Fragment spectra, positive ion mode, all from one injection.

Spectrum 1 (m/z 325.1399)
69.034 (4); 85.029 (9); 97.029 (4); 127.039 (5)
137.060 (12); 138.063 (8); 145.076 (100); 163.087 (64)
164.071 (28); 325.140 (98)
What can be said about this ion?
Fragment formulas: 164.071 C9H10NO2+, 163.087 C9H11N2O+, 145.076 C9H9N2+, 137.060 C8H9O2+. Likely formula C15H20N2O6 ([M+H]+, ion C15H21N2O6+). Likely class: Organooxygen compounds. Energy setting: 27.5.
Chance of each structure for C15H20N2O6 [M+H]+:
- Cc1ccc2nc(COC3OC(CO)C(O)C(O)C3O)[nH]c2c1 (in silico) (14%)
- not listed (86%)

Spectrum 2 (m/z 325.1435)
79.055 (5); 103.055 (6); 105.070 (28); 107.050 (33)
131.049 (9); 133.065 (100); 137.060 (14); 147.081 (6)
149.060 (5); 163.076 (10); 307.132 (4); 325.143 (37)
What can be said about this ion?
The ion is C20H21O4+. Energy setting: 27.5.

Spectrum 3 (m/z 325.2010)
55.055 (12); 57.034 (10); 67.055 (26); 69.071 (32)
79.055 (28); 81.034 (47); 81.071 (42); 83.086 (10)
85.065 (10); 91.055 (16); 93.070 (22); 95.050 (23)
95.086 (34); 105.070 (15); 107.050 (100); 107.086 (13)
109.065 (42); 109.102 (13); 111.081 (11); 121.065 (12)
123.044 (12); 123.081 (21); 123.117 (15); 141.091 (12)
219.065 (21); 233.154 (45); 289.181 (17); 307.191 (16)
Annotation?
Main product ions: 233.154 C15H21O2+, 109.065 C7H9O+, 107.050 C7H7O+, 81.034 C5H5O+. The ion is C18H29O5+. Energy setting: 27.5.

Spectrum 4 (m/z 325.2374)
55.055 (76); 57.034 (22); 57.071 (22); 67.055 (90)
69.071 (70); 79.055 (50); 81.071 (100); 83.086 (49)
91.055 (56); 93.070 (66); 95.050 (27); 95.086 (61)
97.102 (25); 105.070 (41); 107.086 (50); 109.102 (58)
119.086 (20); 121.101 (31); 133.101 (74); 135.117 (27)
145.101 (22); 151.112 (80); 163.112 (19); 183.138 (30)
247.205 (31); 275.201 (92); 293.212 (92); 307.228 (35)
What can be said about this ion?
Fragments: 293.212 C18H29O3+, 275.201 C18H27O2+, 81.071 C6H9+. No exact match. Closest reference: FA 18:2;O3 ([M+H-H2O]+ 311.2217), shifted by +14.0157 (+CH2). Ion formula C19H33O4+. Suggests one more CH2 (methylated form or homolog). The formula is firmer than the structure. Energy setting: 27.5.

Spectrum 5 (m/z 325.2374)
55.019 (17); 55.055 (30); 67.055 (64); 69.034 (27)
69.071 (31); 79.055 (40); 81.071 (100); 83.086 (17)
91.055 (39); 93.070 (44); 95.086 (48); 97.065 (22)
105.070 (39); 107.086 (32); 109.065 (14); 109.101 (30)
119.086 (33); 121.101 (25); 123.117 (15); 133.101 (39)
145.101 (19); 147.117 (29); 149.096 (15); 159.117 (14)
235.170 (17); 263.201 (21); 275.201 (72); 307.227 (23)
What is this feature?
The ion is C19H33O4+. Energy setting: 27.5.

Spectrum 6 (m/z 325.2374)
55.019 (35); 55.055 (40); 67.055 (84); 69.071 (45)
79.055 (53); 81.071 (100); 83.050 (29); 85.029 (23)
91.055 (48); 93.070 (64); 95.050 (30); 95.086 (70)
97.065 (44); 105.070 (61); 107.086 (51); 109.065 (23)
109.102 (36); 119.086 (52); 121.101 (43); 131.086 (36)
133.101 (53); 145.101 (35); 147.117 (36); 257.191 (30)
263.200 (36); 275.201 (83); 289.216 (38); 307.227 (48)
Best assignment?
The ion is C19H33O4+. Energy setting: 27.5.

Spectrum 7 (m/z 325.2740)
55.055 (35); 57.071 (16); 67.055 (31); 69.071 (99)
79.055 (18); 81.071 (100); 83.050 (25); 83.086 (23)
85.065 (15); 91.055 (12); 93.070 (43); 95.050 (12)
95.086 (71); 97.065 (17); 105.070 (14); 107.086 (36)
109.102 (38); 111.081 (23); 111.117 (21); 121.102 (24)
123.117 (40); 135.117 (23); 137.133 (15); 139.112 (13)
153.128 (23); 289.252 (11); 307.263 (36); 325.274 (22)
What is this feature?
The ion is C20H37O3+. Energy setting: 27.5.

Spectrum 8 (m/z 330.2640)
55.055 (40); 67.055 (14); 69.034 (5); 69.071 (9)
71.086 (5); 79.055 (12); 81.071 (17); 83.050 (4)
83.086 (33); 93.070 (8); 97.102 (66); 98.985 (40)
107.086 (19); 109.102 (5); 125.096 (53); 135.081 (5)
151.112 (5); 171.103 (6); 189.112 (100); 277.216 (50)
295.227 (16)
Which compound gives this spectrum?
Assigned ions: 189.112 C9H17O4+, 125.096 C8H13O+, 97.102 C7H13+. Likely formula C18H32O4 ([M+NH4]+, ion C18H36NO4+). Likely class: Fatty Acyls. Energy setting: 27.5.

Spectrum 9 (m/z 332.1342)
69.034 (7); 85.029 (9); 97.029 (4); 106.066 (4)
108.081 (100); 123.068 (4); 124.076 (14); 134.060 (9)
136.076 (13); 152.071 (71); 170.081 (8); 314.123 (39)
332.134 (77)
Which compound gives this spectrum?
Assigned ions: 152.071 C8H10NO2+, 108.081 C7H10N+. The ion is C14H22NO8+. Likely class: Pyridines and derivatives. Energy setting: 27.5.

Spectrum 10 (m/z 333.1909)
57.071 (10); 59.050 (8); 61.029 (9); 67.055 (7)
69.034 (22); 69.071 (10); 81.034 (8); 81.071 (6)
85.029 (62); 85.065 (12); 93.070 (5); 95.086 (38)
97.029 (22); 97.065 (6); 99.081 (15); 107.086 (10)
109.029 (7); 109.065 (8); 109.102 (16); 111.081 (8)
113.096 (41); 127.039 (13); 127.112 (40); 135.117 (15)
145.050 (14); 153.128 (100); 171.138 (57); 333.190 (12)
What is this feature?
Assigned ions: 153.128 C10H17O+, 85.029 C4H5O2+. The ion is C16H29O7+. Energy setting: 27.5.

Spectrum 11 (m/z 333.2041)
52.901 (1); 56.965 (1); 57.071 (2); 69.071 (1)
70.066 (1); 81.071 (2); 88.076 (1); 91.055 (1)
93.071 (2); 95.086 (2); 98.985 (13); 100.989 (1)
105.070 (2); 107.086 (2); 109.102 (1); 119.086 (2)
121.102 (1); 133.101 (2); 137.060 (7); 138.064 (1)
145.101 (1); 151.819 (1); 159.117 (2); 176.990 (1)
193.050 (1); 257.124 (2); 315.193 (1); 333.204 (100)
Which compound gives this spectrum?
Likely formula C18H30O4 ([M+Na]+, ion C18H30NaO4+). Energy setting: 27.5.

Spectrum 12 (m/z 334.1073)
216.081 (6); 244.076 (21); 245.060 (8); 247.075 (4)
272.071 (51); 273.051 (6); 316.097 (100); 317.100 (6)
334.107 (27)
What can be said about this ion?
Fragment formulas: 316.097 C20H14NO3+, 272.071 C18H10NO2+, 244.076 C17H10NO+. The ion is C20H16NO4+. Energy setting: 27.5.

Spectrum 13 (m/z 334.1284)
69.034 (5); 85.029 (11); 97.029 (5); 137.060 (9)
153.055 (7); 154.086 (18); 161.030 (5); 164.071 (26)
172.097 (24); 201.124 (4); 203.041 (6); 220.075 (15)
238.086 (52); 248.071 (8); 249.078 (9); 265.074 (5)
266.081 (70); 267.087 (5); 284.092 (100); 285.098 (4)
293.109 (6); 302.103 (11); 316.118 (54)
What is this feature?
Fragments: 316.118 C17H18NO5+, 284.092 C16H14NO4+, 266.081 C16H12NO3+, 238.086 C15H12NO2+. Likely formula C17H19NO6 ([M+H]+, ion C17H20NO6+). Energy setting: 27.5.

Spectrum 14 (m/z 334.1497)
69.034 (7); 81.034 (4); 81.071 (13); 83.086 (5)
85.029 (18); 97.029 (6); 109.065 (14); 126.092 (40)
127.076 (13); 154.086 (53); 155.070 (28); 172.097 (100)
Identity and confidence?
Assigned ions: 172.097 C8H14NO3+, 155.070 C8H11O3+, 154.086 C8H12NO2+, 126.092 C7H12NO+. The ion is C14H24NO8+. Energy setting: 27.5.

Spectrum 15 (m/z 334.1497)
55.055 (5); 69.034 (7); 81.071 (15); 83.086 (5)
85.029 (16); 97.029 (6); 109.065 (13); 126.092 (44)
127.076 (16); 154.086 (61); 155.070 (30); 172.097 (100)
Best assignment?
Main product ions: 172.097 C8H14NO3+, 155.070 C8H11O3+, 154.086 C8H12NO2+, 127.076 C7H11O2+, 126.092 C7H12NO+, 85.029 C4H5O2+. The ion is C14H24NO8+. Energy setting: 27.5.

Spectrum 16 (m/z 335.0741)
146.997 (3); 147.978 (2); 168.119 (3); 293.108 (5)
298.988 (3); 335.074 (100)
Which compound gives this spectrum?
No annotation. Energy setting: 27.5.

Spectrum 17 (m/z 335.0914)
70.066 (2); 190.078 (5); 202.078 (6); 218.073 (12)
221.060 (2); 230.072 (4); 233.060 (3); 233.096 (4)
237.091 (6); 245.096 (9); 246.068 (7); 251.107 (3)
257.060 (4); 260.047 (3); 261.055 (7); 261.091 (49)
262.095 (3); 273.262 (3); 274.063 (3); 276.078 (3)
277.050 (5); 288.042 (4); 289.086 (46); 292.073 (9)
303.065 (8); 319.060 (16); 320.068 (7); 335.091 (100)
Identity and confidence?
Fragments: 319.060 C19H11O5+, 303.065 C19H11O4+, 289.086 C19H13O3+, 261.091 C18H13O2+, 261.055 C17H9O3+, 245.096 C18H13O+. The ion is C20H15O5+. Energy setting: 27.5.

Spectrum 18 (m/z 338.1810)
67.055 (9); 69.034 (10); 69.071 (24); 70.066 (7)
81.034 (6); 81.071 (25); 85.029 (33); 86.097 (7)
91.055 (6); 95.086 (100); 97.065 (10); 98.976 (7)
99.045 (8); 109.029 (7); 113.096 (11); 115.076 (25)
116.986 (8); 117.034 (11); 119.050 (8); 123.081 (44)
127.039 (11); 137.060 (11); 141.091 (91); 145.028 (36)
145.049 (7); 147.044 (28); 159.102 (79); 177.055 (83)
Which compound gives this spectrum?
Fragment formulas: 141.091 C8H13O2+, 95.086 C7H11+. Likely formula C14H24O8 ([M+NH4]+, ion C14H28NO8+). Energy setting: 27.5.

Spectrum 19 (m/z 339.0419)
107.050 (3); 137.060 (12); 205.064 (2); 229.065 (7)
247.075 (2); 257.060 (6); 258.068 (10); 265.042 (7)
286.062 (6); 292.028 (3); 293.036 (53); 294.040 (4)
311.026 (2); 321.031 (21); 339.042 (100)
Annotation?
Assigned ions: 321.031 C19H10ClO3+, 293.036 C18H10ClO2+, 265.042 C17H10ClO+, 229.065 C17H9O+, 205.064 C15H9O+, 107.050 C7H7O+. Likely formula C19H11ClO4 ([M+H]+, ion C19H12ClO4+). Energy setting: 27.5.

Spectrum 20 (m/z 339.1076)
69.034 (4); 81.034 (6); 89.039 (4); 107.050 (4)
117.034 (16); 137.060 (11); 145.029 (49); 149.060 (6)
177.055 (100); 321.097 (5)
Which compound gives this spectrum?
Fragments: 177.055 C10H9O3+, 145.029 C9H5O2+. The ion is C16H19O8+. Likely class: Cinnamic acids and derivatives. Energy setting: 27.5.

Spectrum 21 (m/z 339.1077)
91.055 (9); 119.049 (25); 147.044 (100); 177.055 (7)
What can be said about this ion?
The ion is C16H19O8+. Energy setting: 27.5.

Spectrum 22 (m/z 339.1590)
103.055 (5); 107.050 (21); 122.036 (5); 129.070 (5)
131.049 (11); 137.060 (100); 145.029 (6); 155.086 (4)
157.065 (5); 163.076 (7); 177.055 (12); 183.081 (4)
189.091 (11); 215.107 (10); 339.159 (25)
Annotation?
Fragments: 215.107 C14H15O2+, 189.091 C12H13O2+, 177.055 C10H9O3+, 137.060 C8H9O2+, 131.049 C9H7O+, 107.050 C7H7O+. The ion is C21H23O4+. Energy setting: 27.5.

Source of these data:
Study organism: Musa balbisiana
Mass spectrometer: Q Exactive
Data set: Reference metabolome of Musa balbisiana, several tissues, redundant spectra removed
